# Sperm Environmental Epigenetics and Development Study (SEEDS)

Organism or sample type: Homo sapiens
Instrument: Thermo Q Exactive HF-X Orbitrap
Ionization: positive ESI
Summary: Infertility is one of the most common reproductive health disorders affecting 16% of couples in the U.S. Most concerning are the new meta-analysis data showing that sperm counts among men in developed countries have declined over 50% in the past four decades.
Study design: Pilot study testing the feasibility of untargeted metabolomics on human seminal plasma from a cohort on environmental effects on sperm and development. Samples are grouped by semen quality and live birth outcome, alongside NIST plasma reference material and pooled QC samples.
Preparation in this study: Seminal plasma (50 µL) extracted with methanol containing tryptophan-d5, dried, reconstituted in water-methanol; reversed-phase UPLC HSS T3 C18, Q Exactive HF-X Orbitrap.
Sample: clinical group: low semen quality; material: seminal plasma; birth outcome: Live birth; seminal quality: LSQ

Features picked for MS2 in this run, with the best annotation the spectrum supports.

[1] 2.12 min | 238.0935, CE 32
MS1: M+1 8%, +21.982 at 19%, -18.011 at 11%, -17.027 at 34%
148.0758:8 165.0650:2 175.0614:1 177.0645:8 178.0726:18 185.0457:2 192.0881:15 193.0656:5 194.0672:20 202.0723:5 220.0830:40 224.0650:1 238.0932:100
[M+H]+, C9H11N5O3, CC(O)C(O)c1cnc2[nH]c(=N)nc(O)c2n1, Biopterin [level 2].
Assigned peaks: m/z 238.0932 C9H12N5O3+ precursor; m/z 220.0830 C9H10N5O2+ loss of H2O; m/z 202.0723 C9H8N5O+ loss of 2 H2O; m/z 194.0672 C7H8N5O2+ loss of C2H4O; m/z 192.0881 C8H10N5O+ loss of CH2O2; m/z 185.0457 C9H5N4O+ loss of 2 H2O + NH3; m/z 178.0726 C7H8N5O+ loss of C2H4O2; m/z 177.0645 C7H7N5O+•; m/z 175.0614 C8H7N4O+ loss of CH5NO2

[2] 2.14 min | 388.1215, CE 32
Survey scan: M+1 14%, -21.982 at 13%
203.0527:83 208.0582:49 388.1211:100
Ion C14H23NNaO10+, likely [M+Na]+ of C14H23NO10; structure open.
Assigned peaks: m/z 388.1211 C14H23NNaO10+ precursor; m/z 208.0582 C8H11NNaO4+; m/z 203.0527 C6H12NaO6+

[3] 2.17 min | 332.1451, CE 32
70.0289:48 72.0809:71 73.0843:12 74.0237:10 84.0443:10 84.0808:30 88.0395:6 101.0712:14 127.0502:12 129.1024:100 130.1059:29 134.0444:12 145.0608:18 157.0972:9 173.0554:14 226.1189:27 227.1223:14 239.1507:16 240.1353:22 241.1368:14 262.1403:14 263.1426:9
Ion C13H22N3O7+, likely [M+H]+ of C13H21N3O7; structure open.
Assigned peaks: m/z 262.1403 C10H20N3O5+ loss of C3H2O2; m/z 240.1353 C11H18N3O3+ loss of C2H4O4; m/z 226.1189 C10H16N3O3+; m/z 173.0554 C6H9N2O4+; m/z 157.0972 C7H13N2O2+; m/z 145.0608 C5H9N2O3+; m/z 134.0444 C4H8NO4+; m/z 129.1024 C6H13N2O+; m/z 127.0502 C5H7N2O2+; m/z 101.0712 C4H9N2O+; m/z 88.0395 C3H6NO2+; m/z 84.0808 C5H10N+; m/z 84.0443 C4H6NO+; m/z 74.0237 C2H4NO2+; m/z 72.0809 C4H10N+; m/z 70.0289 C3H4NO+

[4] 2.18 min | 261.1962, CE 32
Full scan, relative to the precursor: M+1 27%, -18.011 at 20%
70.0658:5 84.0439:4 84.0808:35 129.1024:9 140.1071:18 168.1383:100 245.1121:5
Tentative composition C16H25N2O+.
Assigned peaks: m/z 168.1383 C10H18NO+ loss of C6H7N; m/z 140.1071 C8H14NO+; m/z 129.1024 C6H13N2O+; m/z 84.0808 C5H10N+; m/z 70.0658 C4H8N+

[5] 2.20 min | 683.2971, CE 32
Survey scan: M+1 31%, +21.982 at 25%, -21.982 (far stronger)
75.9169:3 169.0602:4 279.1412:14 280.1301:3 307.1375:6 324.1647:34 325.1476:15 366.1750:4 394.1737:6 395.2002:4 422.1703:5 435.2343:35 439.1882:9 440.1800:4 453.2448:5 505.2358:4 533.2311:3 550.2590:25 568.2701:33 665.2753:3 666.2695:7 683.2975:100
Ion C26H44N8NaO12+, likely [M+Na]+ of C26H44N8O12; structure open.
Assigned peaks: m/z 683.2975 C26H44N8NaO12+ precursor; m/z 666.2695 C26H41N7NaO12+ loss of NH3; m/z 568.2701 C22H39N7NaO9+; m/z 440.1800 C21H27N3NaO6+; m/z 279.1412 C8H19N6O5+; m/z 169.0602 C7H9N2O3+

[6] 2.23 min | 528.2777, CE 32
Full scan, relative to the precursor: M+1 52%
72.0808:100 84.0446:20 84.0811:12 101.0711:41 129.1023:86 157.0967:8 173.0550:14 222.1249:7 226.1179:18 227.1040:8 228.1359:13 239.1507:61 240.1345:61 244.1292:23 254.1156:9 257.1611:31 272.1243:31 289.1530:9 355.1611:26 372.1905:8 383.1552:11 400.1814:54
Ion formula C22H38N7O8+; adduct and structure open. Another ion of the same compound would help confirm this.
Assigned peaks: m/z 355.1611 C15H23N4O6+; m/z 272.1243 C11H18N3O5+; m/z 257.1611 C11H21N4O3+; m/z 254.1156 C12H12N7+; m/z 244.1292 C10H18N3O4+; m/z 240.1345 C11H18N3O3+; m/z 239.1507 C11H19N4O2+; m/z 227.1040 C11H11N6+; m/z 173.0550 C6H9N2O4+; m/z 157.0967 C7H13N2O2+; m/z 129.1023 C6H13N2O+; m/z 101.0711 C4H9N2O+; m/z 84.0811 C5H10N+; m/z 84.0446 C4H6NO+; m/z 72.0808 C4H10N+

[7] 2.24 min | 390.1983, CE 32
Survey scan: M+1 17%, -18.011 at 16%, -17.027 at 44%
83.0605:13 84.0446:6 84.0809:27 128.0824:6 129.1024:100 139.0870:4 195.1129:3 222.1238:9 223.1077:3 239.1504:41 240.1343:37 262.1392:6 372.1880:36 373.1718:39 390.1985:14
Ion C15H28N5O7+, likely [M+H]+ of C15H27N5O7; structure open. Likely class: Polypeptides.
Candidates for C15H27N5O7 [M+H]+, with the chance of each: Gln-Lys-Asp, NCCCCC(NC(=O)C(N)CCC(N)=O)C(=O)NC(CC(=O)O)C(=O)O 48%; none of these 52%
Assigned peaks: m/z 390.1985 C15H28N5O7+ precursor; m/z 373.1718 C15H25N4O7+ loss of NH3; m/z 372.1880 C15H26N5O6+ loss of H2O; m/z 262.1392 C10H20N3O5+; m/z 240.1343 C11H18N3O3+; m/z 239.1504 C11H19N4O2+; m/z 222.1238 C11H16N3O2+; m/z 129.1024 C6H13N2O+; m/z 128.0824 C5H10N3O+; m/z 84.0809 C5H10N+; m/z 84.0446 C4H6NO+; m/z 83.0605 C4H7N2+

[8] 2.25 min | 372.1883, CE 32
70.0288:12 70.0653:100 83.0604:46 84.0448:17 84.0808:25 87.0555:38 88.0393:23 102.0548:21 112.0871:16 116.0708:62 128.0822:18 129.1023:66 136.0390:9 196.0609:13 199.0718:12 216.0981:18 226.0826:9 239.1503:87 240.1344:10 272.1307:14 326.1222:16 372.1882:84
Ion formula C15H26N5O6+; adduct and structure open. Another ion of the same compound would help confirm this.
Assigned peaks: m/z 372.1882 C15H26N5O6+ precursor; m/z 326.1222 C13H18N4O6+•; m/z 240.1344 C11H18N3O3+; m/z 239.1503 C11H19N4O2+; m/z 226.0826 C9H12N3O4+; m/z 216.0981 C8H14N3O4+; m/z 199.0718 C8H11N2O4+; m/z 196.0609 C9H10NO4+; m/z 136.0390 C7H6NO2+; m/z 129.1023 C6H13N2O+; m/z 128.0822 C5H10N3O+; m/z 116.0708 C5H10NO2+; m/z 112.0871 C5H10N3+; m/z 102.0548 C4H8NO2+; m/z 88.0393 C3H6NO2+; m/z 87.0555 C3H7N2O+; m/z 84.0808 C5H10N+; m/z 84.0448 C4H6NO+; m/z 83.0604 C4H7N2+; m/z 70.0653 C4H8N+; m/z 70.0288 C3H4NO+
